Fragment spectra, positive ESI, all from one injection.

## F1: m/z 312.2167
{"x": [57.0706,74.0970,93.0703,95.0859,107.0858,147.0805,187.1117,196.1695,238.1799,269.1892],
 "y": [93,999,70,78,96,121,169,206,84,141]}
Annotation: Composition C17H30NO4+; not identified further. Estimated probability 0.90. RT = 220 s.
Peaks:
- 57.0706 = C4H9+
- 93.0703 = C7H9+
- 95.0859 = C7H11+
- 107.0858 = C8H11+
- 147.0805 = C10H11O+
- 196.1695 = C12H22NO+
- 238.1799 = C14H24NO2+ (C3H6O2 lost)

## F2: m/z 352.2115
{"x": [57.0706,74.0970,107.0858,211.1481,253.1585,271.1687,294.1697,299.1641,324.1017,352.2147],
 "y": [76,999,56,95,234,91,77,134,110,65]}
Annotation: Composition C19H30NO5+; not identified further. Estimated probability 0.91. RT = 223 s.
Peaks:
- 57.0706 = C4H9+
- 107.0858 = C8H11+
- 211.1481 = C16H19+
- 253.1585 = C18H21O+ (CH9NO4 lost)
- 271.1687 = C18H23O2+ (CH7NO3 lost)
- 294.1697 = C16H24NO4+ (C3H6O lost)
- 299.1641 = C19H23O3+ (2 H2O + NH3 lost)
- 352.2147 = C19H30NO5+ precursor

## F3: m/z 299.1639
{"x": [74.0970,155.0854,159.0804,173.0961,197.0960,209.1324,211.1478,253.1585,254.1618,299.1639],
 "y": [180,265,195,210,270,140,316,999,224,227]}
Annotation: Composition C19H23O3+; not identified further. Estimated probability 1.00. RT = 223 s.
Peaks:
- 155.0854 = C12H11+
- 159.0804 = C11H11O+
- 173.0961 = C12H13O+
- 197.0960 = C14H13O+
- 209.1324 = C16H17+ (C3H6O3 lost)
- 211.1478 = C16H19+ (C3H4O3 lost)
- 253.1585 = C18H21O+ (CH2O2 lost)
- 299.1639 = C19H23O3+ precursor

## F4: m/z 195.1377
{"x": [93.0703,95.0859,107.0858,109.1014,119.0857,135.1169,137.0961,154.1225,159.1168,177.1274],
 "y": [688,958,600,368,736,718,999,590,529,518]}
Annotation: Composition C12H19O2+; not identified further. Possibly formed in the source. Estimated probability 1.00. RT = 226 s.
Peaks:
- 93.0703 = C7H9+
- 95.0859 = C7H11+
- 107.0858 = C8H11+ (C4H8O2 lost)
- 109.1014 = C8H13+ (C4H6O2 lost)
- 119.0857 = C9H11+ (C3H8O2 lost)
- 135.1169 = C10H15+ (C2H4O2 lost)
- 137.0961 = C9H13O+ (C3H6O lost)
- 177.1274 = C12H17O+ (H2O lost)

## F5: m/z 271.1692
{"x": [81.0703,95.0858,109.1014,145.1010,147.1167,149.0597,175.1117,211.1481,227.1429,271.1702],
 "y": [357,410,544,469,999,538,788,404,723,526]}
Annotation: Composition C18H23O2+; not identified further. Estimated probability 0.99. RT = 215 s.
Peaks:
- 81.0703 = C6H9+
- 95.0858 = C7H11+
- 109.1014 = C8H13+
- 149.0597 = C9H9O2+
- 175.1117 = C12H15O+ (C6H8O lost)
- 211.1481 = C16H19+ (C2H4O2 lost)
- 227.1429 = C16H19O+ (C2H4O lost)
- 271.1702 = C18H23O2+ precursor

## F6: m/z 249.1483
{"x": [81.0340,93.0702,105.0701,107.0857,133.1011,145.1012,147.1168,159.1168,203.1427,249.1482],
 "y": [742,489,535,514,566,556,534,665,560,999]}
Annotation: Composition C15H21O3+; not identified further. Estimated probability 1.00. RT = 223 s.
Peaks:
- 81.0340 = C5H5O+
- 93.0702 = C7H9+
- 105.0701 = C8H9+
- 107.0857 = C8H11+
- 203.1427 = C14H19O+ (CH2O2 lost)
- 249.1482 = C15H21O3+ precursor

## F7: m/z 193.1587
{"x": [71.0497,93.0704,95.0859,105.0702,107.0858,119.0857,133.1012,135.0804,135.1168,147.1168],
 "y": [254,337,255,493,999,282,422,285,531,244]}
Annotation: Composition C13H21O+; not identified further. Estimated probability 1.00. RT = 218 s.
Peaks:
- 71.0497 = C4H7O+
- 93.0704 = C7H9+
- 95.0859 = C7H11+ (C6H10O lost)
- 105.0702 = C8H9+ (C5H12O lost)
- 107.0858 = C8H11+ (C5H10O lost)
- 119.0857 = C9H11+ (C4H10O lost)
- 135.0804 = C9H11O+ (C4H10 lost)
- 135.1168 = C10H15+ (C3H6O lost)

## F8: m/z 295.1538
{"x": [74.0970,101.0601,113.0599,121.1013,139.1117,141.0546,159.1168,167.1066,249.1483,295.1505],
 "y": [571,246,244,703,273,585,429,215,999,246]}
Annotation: C16H23O5+; most likely C16H22O5 as [M+H]+. No structure assigned. Estimated probability 0.90. RT = 222 s.
Chance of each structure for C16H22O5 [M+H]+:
- Oidiolactone e, CC1(C(=O)O)CCCC2(C)C3CC(=O)OCC3(O)C=CC12: 10%
- not listed: 90%
Peaks:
- 101.0601 = C5H9O2+
- 113.0599 = C6H9O2+
- 139.1117 = C9H15O+
- 141.0546 = C7H9O3+
- 167.1066 = C10H15O2+
- 249.1483 = C15H21O3+ (CH2O2 lost)

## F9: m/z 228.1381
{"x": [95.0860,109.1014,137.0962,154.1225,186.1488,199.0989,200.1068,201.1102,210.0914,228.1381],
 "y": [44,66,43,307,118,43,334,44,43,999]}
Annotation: Composition C15H18NO+; not identified further. Estimated probability 0.93. RT = 223 s.
Peaks:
- 95.0860 = C7H11+
- 109.1014 = C8H13+
- 137.0962 = C9H13O+ (C6H5N lost)
- 199.0989 = C13H13NO+•
- 200.1068 = C13H14NO+ (C2H4 lost)
- 228.1381 = C15H18NO+ precursor

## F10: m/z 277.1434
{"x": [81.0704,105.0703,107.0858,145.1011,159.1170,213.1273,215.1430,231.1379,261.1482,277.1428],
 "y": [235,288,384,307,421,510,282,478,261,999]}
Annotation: Composition C16H21O4+; not identified further. Estimated probability 0.99. RT = 219 s.
Peaks:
- 81.0704 = C6H9+
- 105.0703 = C8H9+
- 107.0858 = C8H11+
- 213.1273 = C15H17O+ (CH2O2 + H2O lost)
- 215.1430 = C15H19O+ (CH2O3 lost)
- 231.1379 = C15H19O2+ (CH2O2 lost)
- 277.1428 = C16H21O4+ precursor

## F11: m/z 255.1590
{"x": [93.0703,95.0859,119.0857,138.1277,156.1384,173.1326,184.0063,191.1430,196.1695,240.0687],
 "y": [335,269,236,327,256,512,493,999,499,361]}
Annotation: Composition C14H23O4+; not identified further. Estimated probability 0.93. RT = 215 s.
Peaks:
- 93.0703 = C7H9+
- 95.0859 = C7H11+
- 119.0857 = C9H11+
- 173.1326 = C13H17+ (CH6O4 lost)
- 191.1430 = C13H19O+ (CH2O2 + H2O lost)

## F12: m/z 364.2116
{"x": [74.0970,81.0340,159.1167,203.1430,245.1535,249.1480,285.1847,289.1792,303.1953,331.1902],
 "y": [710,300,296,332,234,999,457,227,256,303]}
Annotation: Composition C20H30NO5+; not identified further. Estimated probability 0.99. RT = 215 s.
Peaks:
- 81.0340 = C5H5O+
- 203.1430 = C14H19O+
- 245.1535 = C16H21O2+
- 249.1480 = C15H21O3+
- 285.1847 = C19H25O2+ (CH5NO3 lost)
- 303.1953 = C19H27O3+ (CH3NO2 lost)

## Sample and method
Source given for the study: environmental samples
Mass spectrometer: Q Exactive HF
Preparation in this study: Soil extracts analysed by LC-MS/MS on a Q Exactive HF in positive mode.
Setting: forest
Material: forest soil
Method: positive mode LC-MS/MS, Q Exactive HF
Dataset: Tuebingen Forest Soil Meta-Metabolome
Tags: Soil, Meta-Metabolome
